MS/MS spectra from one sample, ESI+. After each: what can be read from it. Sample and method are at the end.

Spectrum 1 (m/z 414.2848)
strong (>30%): 98.0601 [C5H8NO+] 112.0758 [C6H10NO+] 130.0862 [C6H12NO2+] 139.1120 [C9H15O+] 186.1488 [C10H20NO2+] 228.1593 [C12H22NO3+ (C10H18O3 lost)] 300.1798 [C15H26NO5+ (C7H14O lost)] 414.2816 [precursor]
medium (5-30%): 67.0546 [C5H7+] 71.0858 [C5H11+] 81.0701 [C6H9+] 84.0448 [C4H6NO+] 86.0602 [C4H8NO+] 87.0441 [C4H7O2+] 93.0700 [C7H9+] 99.0805 [C6H11O+] 109.1010 [C8H13+] 116.0709 [C5H10NO2+] 126.0548 [C6H8NO2+] 137.1335 [C10H17+] 155.1070 [C9H15O2+] 173.1173 [C9H17O3+] 208.9787 242.1751 [C13H24NO3+ (C9H16O3 lost)] 274.1637 293.2120 [C18H29O3+ (C4H11NO3 lost)] 396.2733 [C22H38NO5+ (H2O lost)]
Call: Ion formula probably C22H40NO6+. Retention 4.3 min.

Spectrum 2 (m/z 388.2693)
strong (>30%): 86.0600 [C4H8NO+] 184.1329 [C10H18NO2+] 202.1436 [C10H20NO3+ (C10H18O3 lost)]
medium (5-30%): 51.0317 67.0550 [C5H7+] 81.9654 87.0439 [C4H7O2+] 98.0602 [C5H8NO+] 101.0067 116.1071 [C6H14NO+] 129.0747 185.0775 198.1480 [C11H20NO2+ (C9H18O4 lost)] 284.8394 288.1803 [C14H26NO5+ (C6H12O lost)] 350.0046 370.2558 388.2693 [precursor]
Call: Ion formula probably C20H38NO6+. Retention 3.7 min.

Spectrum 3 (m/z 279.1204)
strong (>30%): 67.0545 [C5H7+] 81.0700 [C6H9+ (C7H11NaO5 lost)] 93.0699 [C7H9+ (C6H11NaO5 lost)] 95.0855 [C7H11+ (C6H9NaO5 lost)] 107.0856 [C8H11+ (C5H9NaO5 lost)] 149.0232 [C8H5O3+ (C5H15NaO2 lost)] 279.1213 [precursor]
medium (5-30%): 55.0548 [C4H7+] 69.0704 [C5H9+] 71.0861 [C5H11+] 80.9479 85.0648 [C5H9O+ (C8H11NaO4 lost)] 91.0540 [C7H7+ (C6H13NaO5 lost)] 97.0648 [C6H9O+ (C7H11NaO4 lost)] 105.0697 [C8H9+ (C5H11NaO5 lost)] 109.1013 [C8H13+ (C5H7NaO5 lost)] 119.0857 [C9H11+ (C4H9NaO5 lost)] 121.1008 123.1168 [C9H15+ (C4H5NaO5 lost)] 133.0653 [C9H9O+ (C4H11NaO4 lost)] 133.1009 135.1170 137.1319 [C10H17+ (C3H3NaO5 lost)] 161.1331 [C12H17+ (CH3NaO5 lost)] 163.1115 [C11H15O+ (C2H5NaO4 lost)] 173.1324 192.0873 204.0439 261.1851 261.2202
Call: The ion is C13H20NaO5+. This ion alone may not settle the call. Retention 4.3 min.

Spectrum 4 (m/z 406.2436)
strong (>30%): 236.1492 [C10H22NO5+ (C9H14O3 lost)] 388.2325 [C19H34NO7+ (H2O lost)] 406.2432 [precursor]
medium (5-30%): 58.0656 [C3H8N+] 60.0811 [C3H10N+] 125.0961 [C8H13O+] 144.1016 [C7H14NO2+] 211.9505 317.0524 318.8180
weak (<5%): 52.9294 85.9875 [C2NO3+]
Call: Likely formula C19H35NO8 ([M+H]+, ion C19H36NO8+). Retention 3.0 min.

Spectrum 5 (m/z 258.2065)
strong (>30%): 86.0601 [C4H8NO+ (C10H20O2 lost)] 240.1957 [C14H26NO2+ (H2O lost)] 258.2066 [precursor]
medium (5-30%): 81.0701 [C6H9+ (C8H19NO3 lost)] 87.0441 [C4H7O2+ (C10H21NO lost)] 95.0856 [C7H11+ (C7H17NO3 lost)] 98.0601 [C5H8NO+ (C9H20O2 lost)] 172.1694
weak (<5%): 67.0545 [C5H7+ (C9H21NO3 lost)] 69.0702 100.0756 [C5H10NO+ (C9H18O2 lost)]
Call: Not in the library, but it fragments like a known compound (CCCCCC(O)C=CCNCCCC(=O)O) offset by +14.0157 = +CH2. (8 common, 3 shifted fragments) That gives C14H27NO3 ([M+H]+). The formula is firmer than the structure. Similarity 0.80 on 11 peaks. Retention 4.1 min.

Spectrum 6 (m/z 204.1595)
strong (>30%): 88.0394 [C3H6NO2+ (C7H16O lost)] 109.1012 [C8H13+ (C2H9NO3 lost)] 126.1277 [C8H16N+ (C2H6O3 lost)] 144.1382 [C8H18NO+ (C2H4O2 lost)] 186.1485 [C10H20NO2+ (H2O lost)]
medium (5-30%): 67.0546 [C5H7+ (C5H15NO3 lost)] 133.1009 140.1431 [C9H18N+ (CH2O2 + H2O lost)] 151.1116 [C10H15O+ (2 H2O + NH3 lost)] 168.1382 [C10H18NO+ (2 H2O lost)] 204.1588 [precursor]
weak (<5%): 80.0174 81.0701 [C6H9+ (C4H13NO3 lost)] 107.0856 [C8H11+ (C2H11NO3 lost)] 139.9816 162.0547 168.0119 169.1218 [C10H17O2+ (H2O + NH3 lost)]
Call: Level 3: related to the [M+H]+ ion of 2-amino-3-hydroxynonanoic acid, CCCCCCC(O)C(N)C(=O)O, with +CH2 (+14.0157 Da). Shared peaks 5, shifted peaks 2. Formula C10H21NO3, [M+H]+. Likely change: one more CH2 (methylated form or homolog). The scaffold is a hypothesis. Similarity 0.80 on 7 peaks. Retention 2.8 min.

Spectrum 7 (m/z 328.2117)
strong (>30%): 172.0604 [C7H10NO4+ (C10H20O lost)]
medium (5-30%): 55.9116 69.0705 [C5H9+] 72.0445 [C3H6NO+] 81.0698 [C6H9+] 91.0539 [C7H7+] 93.0696 [C7H9+] 95.0854 [C7H11+] 97.1014 [C7H13+] 99.0801 [C6H11O+] 100.1121 [C6H14N+] 113.9648 114.0913 [C6H12NO+] 125.0964 [C8H13O+] 128.1075 [C7H14NO+] 133.1005 137.0954 [C9H13O+ (C8H17NO4 lost)] 140.1425 [C9H18N+ (C8H12O5 lost)] 142.1226 [C8H16NO+ (C9H14O4 lost)] 144.0652 [C6H10NO3+ (C11H20O2 lost)] 154.1224 [C9H16NO+ (C8H14O4 lost)] 158.1537 [C9H20NO+ (C8H10O4 lost)] 170.1540 [C10H20NO+ (C7H10O4 lost)] 179.1082 182.1175 [C10H16NO2+ (C7H14O3 lost)] 192.2446 196.1334 [C11H18NO2+ (C6H12O3 lost)] 200.1283 [C10H18NO3+ (C7H12O2 lost)] 211.1325 [C12H19O3+ (C5H11NO2 lost)] 282.2046 292.1957 293.2112 310.2375 328.2119 [precursor]
weak (<5%): 54.0277
Call: The ion is C17H30NO5+. Retention 4.2 min.

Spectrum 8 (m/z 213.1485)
strong (>30%): 71.0494 [C4H7O+ (C8H14O2 lost)] 97.0648 [C6H9O+ (C6H12O2 lost)] 97.1011 [C7H13+ (C5H8O3 lost)] 125.0959 [C8H13O+ (C4H8O2 lost)] 195.1374 [C12H19O2+ (H2O lost)] 213.1482 [precursor]
medium (5-30%): 55.0182 [C3H3O+ (C9H18O2 lost)] 55.0547 [C4H7+ (C8H14O3 lost)] 67.0544 [C5H7+ (C7H14O3 lost)] 69.0339 [C4H5O+ (C8H16O2 lost)] 69.0701 [C5H9+ (C7H12O3 lost)] 79.0543 [C6H7+ (C6H14O3 lost)] 81.0699 [C6H9+ (C6H12O3 lost)] 83.0858 [C6H11+ (C6H10O3 lost)] 87.0440 [C4H7O2+ (C8H14O lost)] 88.0755 93.0697 [C7H9+ (C5H12O3 lost)] 95.0857 [C7H11+ (C5H10O3 lost)] 105.0696 [C8H9+ (C4H12O3 lost)] 107.0854 [C8H11+ (C4H10O3 lost)] 109.1011 [C8H13+ (C4H8O3 lost)] 111.0800 [C7H11O+ (C5H10O2 lost)] 121.1005 128.0700 131.0852 133.1014 135.1172 149.1320 177.1273 [C12H17O+ (2 H2O lost)] 189.1115
weak (<5%): 58.8973 125.0411
Call: Level 3: related to the [M+H-H2O]+ ion of 12-Hydroxy lauric acid, O=C(O)CCCCCCCCCCCO, with +O -H2 (+13.9793 Da). 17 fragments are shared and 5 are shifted. That gives C12H21O3+. Treat the relationship as a lead only. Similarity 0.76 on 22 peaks. Retention 3.5 min.

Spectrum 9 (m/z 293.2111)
strong (>30%): 81.0702 [C6H9+] 95.0492 [C6H7O+ (C12H22O2 lost)] 95.0854 [C7H11+ (C11H18O3 lost)] 151.1117 163.1115 [C11H15O+ (C7H14O2 lost)] 275.2004 [C18H27O2+ (H2O lost)] 293.2080 [precursor]
medium (5-30%): 55.0547 [C4H7+] 67.0545 [C5H7+] 69.0703 [C5H9+] 79.0545 [C6H7+] 83.0856 [C6H11+] 91.0543 [C7H7+] 93.0699 [C7H9+] 97.0650 [C6H9O+ (C12H20O2 lost)] 99.0804 [C6H11O+ (C12H18O2 lost)] 105.0699 [C8H9+ (C10H20O3 lost)] 107.0854 [C8H11+ (C10H18O3 lost)] 109.1014 [C8H13+ (C10H16O3 lost)] 111.0805 [C7H11O+ (C11H18O2 lost)] 119.0848 [C9H11+ (C9H18O3 lost)] 121.0651 [C8H9O+ (C10H20O2 lost)] 121.1012 123.0802 [C8H11O+ (C10H18O2 lost)] 125.0961 [C8H13O+ (C10H16O2 lost)] 131.0855 [C10H11+ (C8H18O3 lost)] 133.1010 135.1168 145.1009 [C11H13+ (C7H16O3 lost)] 149.0959 [C10H13O+ (C8H16O2 lost)] 159.1169 [C12H15+ (C6H14O3 lost)] 165.1271 [C11H17O+ (C7H12O2 lost)] 173.1323 177.1274 [C12H17O+ (C6H12O2 lost)] 223.1328 [C13H19O3+ (C5H10 lost)] 275.2219
Call: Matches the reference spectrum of FA 18:3;O2: C18H30O4, ion [M+H-H2O]+. The places of the oxygens and of any double bond are not determined. Retention 4.0 min.

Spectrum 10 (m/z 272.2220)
strong (>30%): 226.2165 [C14H28NO+ (CH2O2 lost)]
medium (5-30%): 69.0702 [C5H9+] 158.1539 [C9H20NO+ (C6H10O2 lost)] 272.2220 [precursor]
weak (<5%): 81.0699 86.0965 [C5H12N+ (C10H18O3 lost)] 208.2057 [C14H26N+ (CH2O2 + H2O lost)]
Call: Likely formula C15H29NO3 ([M+H]+, ion C15H30NO3+). Class: Carboxylic acids and derivatives. Retention 4.1 min.
Ranked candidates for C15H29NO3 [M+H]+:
CCCCCCCC(=O)CNC(C(=O)O)C(C)CC (in silico): 13%
not listed: 87%

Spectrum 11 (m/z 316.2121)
strong (>30%): 86.0965 [C5H12N+] 270.2063 [C15H28NO3+ (CH2O2 lost)] 316.2121 [precursor]
medium (5-30%): 146.1176 184.1337 [C10H18NO2+ (C6H12O3 lost)] 252.1956 [C15H26NO2+ (CH2O2 + H2O lost)]
weak (<5%): 55.0183 [C3H3O+] 69.0699 [C5H9+] 113.0595 166.1226
Call: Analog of 2-(3-carboxypropanoylamino)-3-methylpentanoic acid (CCC(C)C(N=C(O)CCC(=O)O)C(=O)O); mass difference +84.0939, +C6H12. 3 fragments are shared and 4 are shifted. So [M+H]+ of C16H29NO5. The link is tentative. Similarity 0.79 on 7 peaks. Retention 3.1 min.

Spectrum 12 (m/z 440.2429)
strong (>30%): 278.1902 [C20H24N+ (C6H10O5 lost)]
medium (5-30%): 85.0285 [C4H5O2+] 91.0542 [C7H7+] 105.0697 [C8H9+] 117.0701 [C9H9+] 233.1325 [C18H17+] 440.2396 [precursor]
weak (<5%): 69.0339 84.0809 127.0387 155.0856 191.0852
Call: The ion is C26H34NO5+. Retention 4.0 min.

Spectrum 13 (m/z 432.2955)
strong (>30%): 128.0706 [C6H10NO2+] 146.0811 [C6H12NO3+]
medium (5-30%): 60.0448 [C2H6NO+] 87.0441 [C4H7O2+] 246.1702 [C12H24NO4+ (C10H18O3 lost)] 288.1788 318.1910 [C15H28NO6+ (C7H14O lost)] 432.2953 [precursor]
weak (<5%): 86.0602 [C4H8NO+] 98.0600 198.1487 211.1338 216.1589 [C11H22NO3+] 252.1594 414.2863
Call: Ion formula probably C22H42NO7+. Retention 3.8 min.

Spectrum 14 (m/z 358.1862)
strong (>30%): 172.0604 [C7H10NO4+ (C10H18O3 lost)]
medium (5-30%): 144.0655 [C6H10NO3+] 312.1803 [C16H26NO5+ (CH2O2 lost)] 358.1851 [precursor]
weak (<5%): 70.0655 126.0543 128.0703 [C6H10NO2+]
Call: Ion formula probably C17H28NO7+. Retention 2.6 min.

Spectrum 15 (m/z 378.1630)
strong (>30%): 149.0760 [C10H10F+] 360.1522 [C21H24ClFNO+ (H2O lost)] 378.1619 [precursor]
medium (5-30%): 109.0449 [C7H6F+] 135.9497 136.8511 194.0726 [C11H13ClN+ (C10H13FO2 lost)] 206.1346 [C13H17FN+ (C8H9ClO2 lost)] 342.1405
weak (<5%): 97.1249 106.9398 149.9776 289.3013
Call: Level 3: C21H25ClFNO2 | [M+H]+ | Reduced haloperidol or isomer | OC(CCCN1CCC(O)(c2ccc(Cl)cc2)CC1)c1ccc(F)cc1. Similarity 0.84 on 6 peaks. Retention 3.9 min.

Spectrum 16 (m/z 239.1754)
strong (>30%): 221.1649 [C13H21N2O+ (H2O lost)] 239.1754 [precursor]
weak (<5%): 54.0434 54.0462 56.9721 69.0459 82.9298 85.9389 96.0682 109.0758 160.8755 193.1701 [C12H21N2+ (CH2O2 lost)]
Call: Likely formula C13H22N2O2 ([M+H]+, ion C13H23N2O2+). Retention 2.9 min.

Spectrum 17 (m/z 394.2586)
strong (>30%): 308.2220 [C18H30NO3+ (C4H6O2 lost)] 394.2592 [precursor]
medium (5-30%): 87.0442 [C4H7O2+] 290.2114 [C18H28NO2+ (C4H8O3 lost)]
weak (<5%): 126.9009 149.0761 208.1303 376.2502
Call: The ion is C22H36NO5+. Class: Carboxylic acids and derivatives. Retention 4.1 min.

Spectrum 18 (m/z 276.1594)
strong (>30%): 93.0699 [C7H9+ (C9H13NO3 lost)] 276.1584 [precursor]
medium (5-30%): 110.0964 [C7H12N+ (C9H10O3 lost)] 198.1487 216.1588
weak (<5%): 86.0598 [C4H8NO+ (C12H14O2 lost)] 87.0439 [C4H7O2+ (C12H15NO lost)] 89.8620 91.0544 [C7H7+ (C9H15NO3 lost)] 125.0648
Call: Likely formula C16H21NO3 ([M+H]+, ion C16H22NO3+). Retention 2.4 min.

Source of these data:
Source given for the study: environmental samples
Mass spectrometer: Q Exactive
Method: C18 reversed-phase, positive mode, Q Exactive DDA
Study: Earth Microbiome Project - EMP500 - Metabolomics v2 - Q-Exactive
